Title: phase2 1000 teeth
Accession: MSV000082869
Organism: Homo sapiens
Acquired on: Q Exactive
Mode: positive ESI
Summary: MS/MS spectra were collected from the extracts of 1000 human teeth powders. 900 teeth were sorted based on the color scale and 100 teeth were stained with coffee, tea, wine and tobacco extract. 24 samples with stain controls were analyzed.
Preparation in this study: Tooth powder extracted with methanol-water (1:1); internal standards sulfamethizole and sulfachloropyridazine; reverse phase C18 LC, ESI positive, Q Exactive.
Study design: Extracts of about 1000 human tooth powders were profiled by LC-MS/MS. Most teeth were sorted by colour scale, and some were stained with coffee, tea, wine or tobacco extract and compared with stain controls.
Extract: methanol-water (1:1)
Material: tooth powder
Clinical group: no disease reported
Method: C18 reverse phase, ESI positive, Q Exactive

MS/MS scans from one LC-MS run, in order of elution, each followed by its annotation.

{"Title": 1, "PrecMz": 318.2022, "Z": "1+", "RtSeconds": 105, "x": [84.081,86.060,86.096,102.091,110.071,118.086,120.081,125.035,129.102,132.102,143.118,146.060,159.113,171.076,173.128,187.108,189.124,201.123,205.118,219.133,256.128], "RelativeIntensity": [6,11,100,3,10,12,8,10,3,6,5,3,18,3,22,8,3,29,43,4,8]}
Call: C14H28N3O5+; most likely C14H27N3O5 as [M+H]+. No structure assigned. Likely class: Polypeptides. Estimated probability 0.95.
Annotated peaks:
  84.081: C5H10N+
  86.060: C4H8NO+
  86.096: C5H12N+
  110.071: C5H8N3+
  118.086: C5H12NO2+
  120.081: C8H10N+
  125.035: C5H5N2O2+
  132.102: C6H14NO2+
  143.118: C7H15N2O+
  159.113: C7H15N2O2+
  173.128: C8H17N2O2+
  187.108: C8H15N2O3+
  201.123: C9H17N2O3+
  205.118: C8H17N2O4+
  219.133: C9H19N2O4+ (C5H9NO lost)
  256.128: C11H18N3O4+ (C3H10O lost)
Candidates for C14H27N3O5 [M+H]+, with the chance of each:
  Ile-Ser-Val, CCC(C)C(N)C(=O)NC(CO)C(=O)NC(C(=O)O)C(C)C: 0.44
  other: 0.56

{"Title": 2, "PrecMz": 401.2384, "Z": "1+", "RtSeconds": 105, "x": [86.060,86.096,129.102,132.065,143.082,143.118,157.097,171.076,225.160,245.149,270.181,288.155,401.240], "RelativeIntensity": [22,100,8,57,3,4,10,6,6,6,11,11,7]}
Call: C18H33N4O6+; most likely C18H32N4O6 as [M+H]+. No structure assigned. Estimated probability 0.96.
Annotated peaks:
  86.060: C4H8NO+
  86.096: C5H12N+
  129.102: C6H13N2O+
  132.065: C5H10NO3+
  157.097: C7H13N2O2+
  171.076: C7H11N2O3+
  225.160: C12H21N2O2+
  245.149: C11H21N2O4+
  270.181: C13H24N3O3+
  288.155: C12H22N3O5+
  401.240: C18H33N4O6+ precursor

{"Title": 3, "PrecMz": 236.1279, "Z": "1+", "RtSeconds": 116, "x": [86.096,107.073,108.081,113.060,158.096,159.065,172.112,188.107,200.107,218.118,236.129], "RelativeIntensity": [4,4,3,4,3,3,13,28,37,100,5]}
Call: C13H18NO3+; most likely C13H17NO3 as [M+H]+. No structure assigned. Estimated probability 0.94.
Annotated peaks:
  172.112: C12H14N+ (CH2O2 + H2O lost)
  188.107: C12H14NO+ (CH4O2 lost)
  200.107: C13H14NO+ (2 H2O lost)
  218.118: C13H16NO2+ (H2O lost)
  236.129: C13H18NO3+ precursor

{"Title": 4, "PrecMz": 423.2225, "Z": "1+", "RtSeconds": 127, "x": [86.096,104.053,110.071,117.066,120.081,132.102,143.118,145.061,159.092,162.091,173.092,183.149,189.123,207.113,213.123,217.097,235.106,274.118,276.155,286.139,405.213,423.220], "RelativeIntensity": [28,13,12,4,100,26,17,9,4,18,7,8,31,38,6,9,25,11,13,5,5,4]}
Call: C20H31N4O6+; most likely C20H30N4O6 as [M+H]+. No structure assigned. Likely class: Polypeptides. Estimated probability 0.94.
Annotated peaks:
  86.096: C5H12N+
  110.071: C5H8N3+
  117.066: C4H9N2O2+
  120.081: C8H10N+
  132.102: C6H14NO2+
  143.118: C7H15N2O+
  145.061: C5H9N2O3+
  159.092: C10H11N2+
  162.091: C10H12NO+
  173.092: C7H13N2O3+
  183.149: C10H19N2O+
  189.123: C8H17N2O3+
  207.113: C11H15N2O2+
  213.123: C10H17N2O3+
  217.097: C12H13N2O2+
  235.106: C12H15N2O3+
  274.118: C14H16N3O3+
  276.155: C11H22N3O5+
  286.139: C12H20N3O5+
  405.213: C20H29N4O5+ (H2O lost)
  423.220: C20H31N4O6+ precursor

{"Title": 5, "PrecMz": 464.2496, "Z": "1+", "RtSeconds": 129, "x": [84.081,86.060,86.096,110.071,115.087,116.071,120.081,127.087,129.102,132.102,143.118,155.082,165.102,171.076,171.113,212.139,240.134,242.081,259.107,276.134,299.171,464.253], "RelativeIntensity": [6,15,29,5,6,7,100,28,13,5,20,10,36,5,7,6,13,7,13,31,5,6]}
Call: C22H34N5O6+; most likely C22H33N5O6 as [M+H]+. No structure assigned. Likely class: Polypeptides. Estimated probability 0.98.
Annotated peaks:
  84.081: C5H10N+
  86.060: C4H8NO+
  86.096: C5H12N+
  110.071: C5H8N3+
  115.087: C5H11N2O+
  116.071: C5H10NO2+
  120.081: C8H10N+
  127.087: C6H11N2O+
  129.102: C6H13N2O+
  132.102: C6H14NO2+
  143.118: C7H15N2O+
  155.082: C7H11N2O2+
  165.102: C9H13N2O+
  171.076: C7H11N2O3+
  171.113: C8H15N2O2+
  212.139: C10H18N3O2+
  240.134: C11H18N3O3+
  242.081: C14H12NO3+
  259.107: C14H15N2O3+
  276.134: C14H18N3O3+
  299.171: C13H23N4O4+
  464.253: C22H34N5O6+ precursor

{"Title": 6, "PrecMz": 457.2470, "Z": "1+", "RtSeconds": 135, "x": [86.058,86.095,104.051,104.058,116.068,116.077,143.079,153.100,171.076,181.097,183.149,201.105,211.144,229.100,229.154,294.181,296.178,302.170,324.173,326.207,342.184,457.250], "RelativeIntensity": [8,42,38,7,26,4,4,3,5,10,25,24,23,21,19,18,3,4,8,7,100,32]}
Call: C21H37N4O5S+; most likely C21H36N4O5S as [M+H]+. No structure assigned. Likely class: Polypeptides. Estimated probability 0.99.
Annotated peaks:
  171.076: C7H11N2O3+
  181.097: C9H13N2O2+
  183.149: C10H19N2O+
  201.105: C9H17N2OS+
  211.144: C11H19N2O2+
  229.154: C11H21N2O3+
  294.181: C15H24N3O3+
  324.173: C16H26N3O2S+
  326.207: C16H28N3O4+
  342.184: C16H28N3O3S+
  457.250: C21H37N4O5S+ precursor
Candidates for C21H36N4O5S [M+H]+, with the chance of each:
  CSCCC(N)C(=O)N1CCCC1C(=O)NC(CC(C)C)C(=O)N1CCCC1C(=O)O (in silico): 0.09
  CCC(C)C(NC(=O)C1CCCN1C(=O)C(N)CCSC)C(=O)N1CCCC1C(=O)O (in silico): 0.05
  other: 0.86

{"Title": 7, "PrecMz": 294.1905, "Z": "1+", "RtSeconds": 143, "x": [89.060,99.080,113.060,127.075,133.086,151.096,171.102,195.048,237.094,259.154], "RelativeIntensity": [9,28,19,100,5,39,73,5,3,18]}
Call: C13H28NO6+; most likely C13H24O6 as [M+NH4]+. No structure assigned. Estimated probability 0.99.
Annotated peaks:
  89.060: C4H9O2+
  99.080: C6H11O+
  113.060: C6H9O2+
  127.075: C7H11O2+
  133.086: C6H13O3+
  151.096: C6H15O4+
  259.154: C13H23O5+ (H2O + NH3 lost)
Candidates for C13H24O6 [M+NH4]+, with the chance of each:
  CC(=O)CCCCC(=O)OCCOCCOCCO (in silico): 0.17
  other: 0.83

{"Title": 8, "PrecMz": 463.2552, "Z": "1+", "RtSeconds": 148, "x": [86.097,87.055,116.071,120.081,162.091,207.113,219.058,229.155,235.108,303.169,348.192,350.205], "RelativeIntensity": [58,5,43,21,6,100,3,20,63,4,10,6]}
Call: C23H35N4O6+; most likely C23H34N4O6 as [M+H]+. No structure assigned. Likely class: Polypeptides. Estimated probability 1.00.
Annotated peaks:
  86.097: C5H12N+
  87.055: C3H7N2O+
  116.071: C5H10NO2+
  120.081: C8H10N+
  162.091: C10H12NO+
  207.113: C11H15N2O2+
  229.155: C11H21N2O3+
  235.108: C12H15N2O3+
  348.192: C18H26N3O4+
  350.205: C18H28N3O4+
Candidates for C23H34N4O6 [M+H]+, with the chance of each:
  CCC(C)C(NC(=O)C(Cc1ccccc1)NC(=O)C(N)CO)C(=O)N1CCCC1C(=O)O (in silico): 0.07
  CC(C)CC(NC(=O)C(Cc1ccccc1)NC(=O)C(N)CO)C(=O)N1CCCC1C(=O)O (in silico): 0.07
  other: 0.86

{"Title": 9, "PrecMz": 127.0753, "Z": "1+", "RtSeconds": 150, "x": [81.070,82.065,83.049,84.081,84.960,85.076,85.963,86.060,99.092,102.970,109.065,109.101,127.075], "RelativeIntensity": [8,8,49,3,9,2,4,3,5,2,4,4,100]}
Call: Ion formula C7H11O2+; adduct and structure open. Estimated probability 0.97.
Annotated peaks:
  81.070: C6H9+ (CH2O2 lost)
  83.049: C5H7O+ (C2H4O lost)
  109.065: C7H9O+ (H2O lost)
  127.075: C7H11O2+ precursor
Candidates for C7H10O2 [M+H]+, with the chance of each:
  ethenyl 3-methylbut-2-enoate, C=COC(=O)C=C(C)C: 0.06
  6-heptynoic acid, C#CCCCCC(=O)O: 0.05
  other: 0.89

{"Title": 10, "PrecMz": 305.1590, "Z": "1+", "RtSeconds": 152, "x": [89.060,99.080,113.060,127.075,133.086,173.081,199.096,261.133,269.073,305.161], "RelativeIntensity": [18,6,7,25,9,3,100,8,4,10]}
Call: Best ion formula, uncertain: C14H25O7+. Estimated probability 0.82.
Annotated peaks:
  89.060: C4H9O2+
  99.080: C6H11O+
  113.060: C6H9O2+
  127.075: C7H11O2+
  133.086: C6H13O3+
  199.096: C10H15O4+
  261.133: C12H21O6+ (C2H4O lost)
  305.161: C14H25O7+ precursor

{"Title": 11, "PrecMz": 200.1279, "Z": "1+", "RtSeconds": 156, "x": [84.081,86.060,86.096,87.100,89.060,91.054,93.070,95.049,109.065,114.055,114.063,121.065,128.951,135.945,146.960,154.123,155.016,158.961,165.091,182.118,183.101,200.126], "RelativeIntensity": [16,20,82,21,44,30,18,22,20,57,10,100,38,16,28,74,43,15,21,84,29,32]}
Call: Ion formula C10H18NO3+; adduct and structure open. Estimated probability 1.00.
Annotated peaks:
  84.081: C5H10N+
  86.060: C4H8NO+
  86.096: C5H12N+
  89.060: C4H9O2+
  91.054: C7H7+
  93.070: C7H9+
  95.049: C6H7O+
  109.065: C7H9O+ (C3H9NO2 lost)
  114.055: C5H8NO2+ (C5H10O lost)
  121.065: C8H9O+ (C2H9NO2 lost)
  154.123: C9H16NO+ (CH2O2 lost)
  165.091: C10H13O2+ (H2O + NH3 lost)
  182.118: C10H16NO2+ (H2O lost)
  183.101: C10H15O3+ (NH3 lost)
  200.126: C10H18NO3+ precursor

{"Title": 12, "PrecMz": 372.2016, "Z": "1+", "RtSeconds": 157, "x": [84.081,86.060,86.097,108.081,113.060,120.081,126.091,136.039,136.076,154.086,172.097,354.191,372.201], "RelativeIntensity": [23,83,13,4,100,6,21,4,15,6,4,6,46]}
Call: Level 4: C18H30NO7+.
Annotated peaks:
  84.081: C5H10N+
  86.060: C4H8NO+
  86.097: C5H12N+
  108.081: C7H10N+
  113.060: C6H9O2+
  120.081: C8H10N+
  126.091: C7H12NO+
  136.076: C8H10NO+
  154.086: C8H12NO2+
  172.097: C8H14NO3+
  354.191: C18H28NO6+ (H2O lost)
  372.201: C18H30NO7+ precursor
